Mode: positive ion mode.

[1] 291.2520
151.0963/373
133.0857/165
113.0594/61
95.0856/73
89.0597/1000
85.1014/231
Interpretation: C16H35O4+; most likely C16H34O4 as [M+H]+. No structure assigned. Likely class: Organooxygen compounds. Confidence 0.98. RT = 5.1 min.
Structure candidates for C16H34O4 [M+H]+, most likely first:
0.30 2-[2-(2-decoxyethoxy)ethoxy]ethanol, CCCCCCCCCCOCCOCCOCCO
0.16 2-[2-[2-(8-methylnonoxy)ethoxy]ethoxy]ethanol, CC(C)CCCCCCCOCCOCCOCCO
0.06 2-[2-[2-(7-methylnonoxy)ethoxy]ethoxy]ethanol, CCC(C)CCCCCCOCCOCCOCCO
0.06 2-[2-[2-(3-methylnonoxy)ethoxy]ethoxy]ethanol, CCCCCCC(C)CCOCCOCCOCCO
0.42 none of these
Peak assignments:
151.0963 C6H15O4+ (loss of C10H20)
113.0594 C6H9O2+ (loss of C10H26O2)
95.0856 C7H11+ (loss of C9H24O4)
85.1014 C6H13+

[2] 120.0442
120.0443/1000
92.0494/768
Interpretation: C7H6NO+; most likely C7H5NO as [M+H]+. No structure assigned. Confidence 0.98. RT = 1.7 min.
Structure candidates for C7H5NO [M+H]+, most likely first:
0.30 Benzisoxazole, c1ccc2oncc2c1
0.06 2-Hydroxybenzonitrile, N#Cc1ccccc1O
0.06 Anthranil, c1ccc2nocc2c1
0.03 4-Hydroxybenzonitrile, N#Cc1ccc(O)cc1
0.55 none of these
Peak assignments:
120.0443 C7H6NO+ precursor
92.0494 C6H6N+ (loss of CO)

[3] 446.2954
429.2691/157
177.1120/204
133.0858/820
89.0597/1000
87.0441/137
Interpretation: C19H44NO10+; most likely C19H40O10 as [M+NH4]+. No structure assigned. Likely class: Organooxygen compounds. Confidence 0.99. RT = 2.2 min.
Structure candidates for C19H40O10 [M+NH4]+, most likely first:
0.27 CC(O)COCCOCCOCCOCCOCCOCCOCCOCCO
0.09 CC(CO)OCCOCCOCCOCCOCCOCCOCCOCCO (in silico)
0.07 nonaethylene glycol monomethyl ether, COCCOCCOCCOCCOCCOCCOCCOCCOCCO
0.04 OCCCOCCOCCOCCOCCOCCOCCOCCOCCO (in silico)
0.53 none of these
Peak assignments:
429.2691 C19H41O10+ (loss of NH3)
177.1120 C8H17O4+
133.0858 C6H13O3+
89.0597 C4H9O2+
87.0441 C4H7O2+

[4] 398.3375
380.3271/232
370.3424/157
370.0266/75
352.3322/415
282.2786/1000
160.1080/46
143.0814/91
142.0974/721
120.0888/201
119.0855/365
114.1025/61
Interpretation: Ion formula probably C22H44N3O3+. Confidence 0.64. RT = 5.5 min.
Peak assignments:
380.3271 C22H42N3O2+ (loss of H2O)
370.3424 C21H44N3O2+ (loss of CO)
352.3322 C21H42N3O+ (loss of CH2O2)
282.2786 C18H36NO+ (loss of C4H8N2O2)
160.1080 C6H14N3O2+
143.0814 C6H11N2O2+
142.0974 C6H12N3O+
119.0855 C9H11+
114.1025 C5H12N3+

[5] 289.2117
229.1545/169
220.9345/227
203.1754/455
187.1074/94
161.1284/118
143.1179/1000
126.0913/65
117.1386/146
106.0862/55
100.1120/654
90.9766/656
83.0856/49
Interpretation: C14H29N2O4+; most likely C14H28N2O4 as [M+H]+. No structure assigned. Confidence 0.98. RT = 4.0 min.
Structure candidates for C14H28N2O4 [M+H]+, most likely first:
0.19 CC(C)OC(=O)NCCCCCCNC(=O)OC(C)C
0.81 none of these
Peak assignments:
229.1545 C11H21N2O3+ (loss of C3H8O)
203.1754 C10H23N2O2+ (loss of C4H6O2)
187.1074 C8H15N2O3+ (loss of C6H14O)
161.1284 C7H17N2O2+ (loss of C7H12O2)
143.1179 C7H15N2O+ (loss of C7H14O3)
126.0913 C7H12NO+ (loss of C7H17NO3)
117.1386 C6H17N2+ (loss of C8H12O4)
106.0862 C4H12NO2+ (loss of C10H17NO2)
100.1120 C6H14N+ (loss of C8H15NO4)
83.0856 C6H11+

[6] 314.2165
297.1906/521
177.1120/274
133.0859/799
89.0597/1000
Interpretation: C13H32NO7+; most likely C13H28O7 as [M+NH4]+. No structure assigned. Likely class: Organooxygen compounds. Confidence 0.99. RT = 1.8 min.
Structure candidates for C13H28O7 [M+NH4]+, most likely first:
0.30 hexaethylene glycol monomethyl ether, COCCOCCOCCOCCOCCOCCO
0.25 OCCCOCCOCCOCCOCCOCCO
0.07 CC(O)COCCOCCOCCOCCOCCO
0.38 none of these
Peak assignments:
297.1906 C13H29O7+ (loss of NH3)
133.0859 C6H13O3+ (loss of C7H19NO4)
89.0597 C4H9O2+

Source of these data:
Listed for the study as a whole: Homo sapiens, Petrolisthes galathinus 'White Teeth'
Instrument: Q Exactive
Study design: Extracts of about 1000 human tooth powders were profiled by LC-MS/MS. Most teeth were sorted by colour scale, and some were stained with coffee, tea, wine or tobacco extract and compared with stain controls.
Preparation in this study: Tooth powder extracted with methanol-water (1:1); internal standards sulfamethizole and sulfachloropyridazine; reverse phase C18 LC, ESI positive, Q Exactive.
Extract: methanol-water (1:1)
Method: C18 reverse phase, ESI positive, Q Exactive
Project: phase2 1000 teeth
Keywords: Teeth, Stains
Repository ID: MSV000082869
